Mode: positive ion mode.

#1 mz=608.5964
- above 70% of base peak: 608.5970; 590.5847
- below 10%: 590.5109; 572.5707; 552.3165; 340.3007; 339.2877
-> Lipid Cer 39:1;O2 (C39H77NO3, [M+H]+); chains and positions are not fixed. (p = 0.92). Retention time: 8.0 min.
Peaks: 339.2877: C21H39O3+ | 590.5847: C39H76NO2+ (H2O lost) | 608.5970: C39H78NO3+ (precursor)

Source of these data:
Source: Homo sapiens
Time: 24 h
Material: cultured hepatoma cells
Medium: delipidated serum DMEM
Treatment: oleic acid 200 uM
Strain: HuH-7 Lok
Genotype: GCKR wild-type overexpression
Method: positive mode QTOF lipidomics
Title: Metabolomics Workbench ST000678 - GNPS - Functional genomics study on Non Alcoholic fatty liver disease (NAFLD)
Keywords: Metabolomics Workbench, ST000678, MS analysis
Accession: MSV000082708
